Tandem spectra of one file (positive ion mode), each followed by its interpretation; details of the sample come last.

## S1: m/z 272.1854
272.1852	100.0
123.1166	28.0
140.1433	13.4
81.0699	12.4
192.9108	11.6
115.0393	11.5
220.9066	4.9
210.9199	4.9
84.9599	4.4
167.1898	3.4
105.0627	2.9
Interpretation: Ion C14H26NO4+, likely [M+H]+ of C14H25NO4; structure open. Confidence 0.93. Retention time: 1.9 min.
Annotated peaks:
- 272.1852 = C14H26NO4+ precursor
- 140.1433 = C9H18N+
- 123.1166 = C9H15+
- 115.0393 = C5H7O3+
- 81.0699 = C6H9+
Structure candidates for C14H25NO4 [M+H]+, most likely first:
- COC(=O)CCC(=O)OC1CC(C)(C)NC(C)(C)C1, p=0.38
- CC1(C)CC(OC(=O)CCCC(=O)O)CC(C)(C)N1, p=0.37
- other, p=0.25

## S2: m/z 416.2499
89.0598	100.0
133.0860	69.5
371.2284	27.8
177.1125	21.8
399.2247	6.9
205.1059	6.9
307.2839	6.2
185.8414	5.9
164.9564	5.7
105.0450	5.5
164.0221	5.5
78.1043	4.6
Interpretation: Ion C17H38NO10+, likely [M+NH4]+ of C17H34O10; structure open. Confidence 0.92. Retention time: 2.3 min.
Annotated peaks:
- 399.2247 = C17H35O10+ (loss of NH3)
- 371.2284 = C16H35O9+ (loss of CH3NO)
- 177.1125 = C8H17O4+
- 133.0860 = C6H13O3+
- 89.0598 = C4H9O2+
Structure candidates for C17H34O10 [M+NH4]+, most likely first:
- O=COCCOCCOCCOCCOCCOCCOCCOCCO (in silico), p=0.20
- other, p=0.80

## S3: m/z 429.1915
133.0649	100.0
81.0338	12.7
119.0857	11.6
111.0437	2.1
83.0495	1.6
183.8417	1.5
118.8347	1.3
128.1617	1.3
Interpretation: Best ion formula, uncertain: C24H29O7+. Confidence 0.88. Retention time: 4.4 min.
Annotated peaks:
- 133.0649 = C9H9O+
- 119.0857 = C9H11+
- 81.0338 = C5H5O+

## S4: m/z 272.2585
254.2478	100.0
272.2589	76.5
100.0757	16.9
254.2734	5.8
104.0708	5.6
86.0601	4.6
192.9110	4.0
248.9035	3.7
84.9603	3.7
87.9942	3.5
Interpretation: Ion C16H34NO2+, likely [M+H]+ of C16H33NO2; structure open. Confidence 0.79. Retention time: 4.5 min.
Annotated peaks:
- 272.2589 = C16H34NO2+ precursor
- 254.2478 = C16H32NO+ (loss of H2O)
- 104.0708 = C4H10NO2+
- 100.0757 = C5H10NO+
- 86.0601 = C4H8NO+
Structure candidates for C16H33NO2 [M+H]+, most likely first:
- CCCCCCCCCCCCN1CCOC(O)C1 (in silico), p=0.11
- other, p=0.89

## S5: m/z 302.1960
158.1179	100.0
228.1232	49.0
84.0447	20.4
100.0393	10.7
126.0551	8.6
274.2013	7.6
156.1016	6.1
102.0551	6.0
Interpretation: Ion C15H28NO5+, likely [M+H]+ of C15H27NO5; structure open. Confidence 0.88. Retention time: 4.7 min.
Annotated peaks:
- 274.2013 = C14H28NO4+ (loss of CO)
- 228.1232 = C11H18NO4+ (loss of C4H10O)
- 158.1179 = C8H16NO2+
- 156.1016 = C8H14NO2+
- 126.0551 = C6H8NO2+
- 102.0551 = C4H8NO2+
- 100.0393 = C4H6NO2+
- 84.0447 = C4H6NO+

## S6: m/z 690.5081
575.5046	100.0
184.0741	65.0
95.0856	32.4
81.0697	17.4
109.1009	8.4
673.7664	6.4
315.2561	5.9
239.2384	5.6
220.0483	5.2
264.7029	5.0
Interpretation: Level 3: PC 29:1 | C37H72NO8P | [M+H]+. Retention time: 5.2 min.
Annotated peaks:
- 184.0741 = C5H15NO4P+
- 109.1009 = C8H13+
- 95.0856 = C7H11+
- 81.0697 = C6H9+

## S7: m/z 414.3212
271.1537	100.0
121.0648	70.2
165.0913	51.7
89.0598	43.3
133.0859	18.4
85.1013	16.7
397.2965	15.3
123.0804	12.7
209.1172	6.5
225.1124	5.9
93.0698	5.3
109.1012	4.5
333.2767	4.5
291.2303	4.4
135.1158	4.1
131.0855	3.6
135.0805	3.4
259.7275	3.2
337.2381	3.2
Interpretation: Ion formula C23H44NO5+; adduct and structure open. Confidence 1.00. Retention time: 5.4 min.
Annotated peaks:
- 397.2965 = C23H41O5+ (loss of NH3)
- 271.1537 = C14H23O5+
- 225.1124 = C12H17O4+
- 209.1172 = C12H17O3+
- 165.0913 = C10H13O2+
- 123.0804 = C8H11O+
- 121.0648 = C8H9O+
- 109.1012 = C8H13+
- 93.0698 = C7H9+
- 85.1013 = C6H13+

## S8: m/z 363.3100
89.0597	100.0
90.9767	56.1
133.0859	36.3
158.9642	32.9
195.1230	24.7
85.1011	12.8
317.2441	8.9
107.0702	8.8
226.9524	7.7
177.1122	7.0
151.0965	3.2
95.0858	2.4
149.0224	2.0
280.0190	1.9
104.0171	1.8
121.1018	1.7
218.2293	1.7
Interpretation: Ion C20H43O5+, likely [M+H]+ of C20H42O5; structure open. Likely class: Organooxygen compounds. Confidence 0.98. Retention time: 5.5 min.
Annotated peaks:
- 195.1230 = C8H19O5+
- 107.0702 = C4H11O3+
- 85.1011 = C6H13+
Structure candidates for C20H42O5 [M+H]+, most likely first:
- 3,6,9,12-Tetraoxatetracosan-1-ol, CCCCCCCCCCCCOCCOCCOCCOCCO, p=0.30
- 2-[2-[2-[2-(3-methylundecoxy)ethoxy]ethoxy]ethoxy]ethanol, CCCCCCCCC(C)CCOCCOCCOCCOCCO, p=0.03
- 2-[2-[2-(2-dodecan-2-yloxyethoxy)ethoxy]ethoxy]ethanol, CCCCCCCCCCC(C)OCCOCCOCCOCCO, p=0.03
- other, p=0.64

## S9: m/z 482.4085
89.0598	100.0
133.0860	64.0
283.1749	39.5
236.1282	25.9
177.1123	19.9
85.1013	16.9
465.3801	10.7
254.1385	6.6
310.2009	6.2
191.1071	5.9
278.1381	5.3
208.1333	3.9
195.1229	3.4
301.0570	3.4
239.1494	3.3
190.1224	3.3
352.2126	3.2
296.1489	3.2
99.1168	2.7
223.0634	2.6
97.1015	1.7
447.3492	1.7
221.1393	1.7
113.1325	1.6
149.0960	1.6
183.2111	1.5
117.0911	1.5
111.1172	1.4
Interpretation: Ion C25H56NO7+, likely [M+NH4]+ of C25H52O7; structure open. Likely class: Organooxygen compounds. Confidence 0.96. Retention time: 5.5 min.
Annotated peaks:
- 465.3801 = C25H53O7+ (loss of NH3)
- 283.1749 = C12H27O7+
- 191.1071 = C12H15O2+
- 85.1013 = C6H13+
Structure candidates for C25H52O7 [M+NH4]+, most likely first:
- CCCCCCCCCCCCCOCCOCCOCCOCCOCCOCCO, p=0.30
- CC(C)CCCCCCCCCCOCCOCCOCCOCCOCCOCCO, p=0.09
- other, p=0.61

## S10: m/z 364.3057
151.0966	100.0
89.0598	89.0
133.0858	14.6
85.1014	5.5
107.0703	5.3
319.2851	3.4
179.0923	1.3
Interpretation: Ion formula C19H42NO5+; adduct and structure open. Confidence 0.99. Retention time: 5.7 min.
Annotated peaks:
- 151.0966 = C6H15O4+
- 107.0703 = C4H11O3+
- 85.1014 = C6H13+

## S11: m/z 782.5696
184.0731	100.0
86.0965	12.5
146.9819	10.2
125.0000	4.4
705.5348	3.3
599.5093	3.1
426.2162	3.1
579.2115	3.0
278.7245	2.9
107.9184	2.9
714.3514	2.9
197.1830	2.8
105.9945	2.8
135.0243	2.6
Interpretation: Ion formula C42H82NNaO8P+; adduct and structure open. Likely class: Glycerophospholipids. Confidence 0.95. Retention time: 6.2 min.
Annotated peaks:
- 146.9819 = C2H5NaO4P+
- 86.0965 = C5H12N+

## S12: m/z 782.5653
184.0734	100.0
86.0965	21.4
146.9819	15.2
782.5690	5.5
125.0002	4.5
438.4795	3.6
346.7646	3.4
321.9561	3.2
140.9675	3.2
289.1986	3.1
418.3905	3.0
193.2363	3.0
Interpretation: Ion formula C42H82NNaO8P+; adduct and structure open. Likely class: Glycerophospholipids. Confidence 0.95. Retention time: 6.9 min.
Annotated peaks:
- 782.5690 = C42H82NNaO8P+ precursor
- 146.9819 = C2H5NaO4P+
- 86.0965 = C5H12N+

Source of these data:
Instrument: Q-Exactive
Run type: blank
Project: Corn Time Laps II
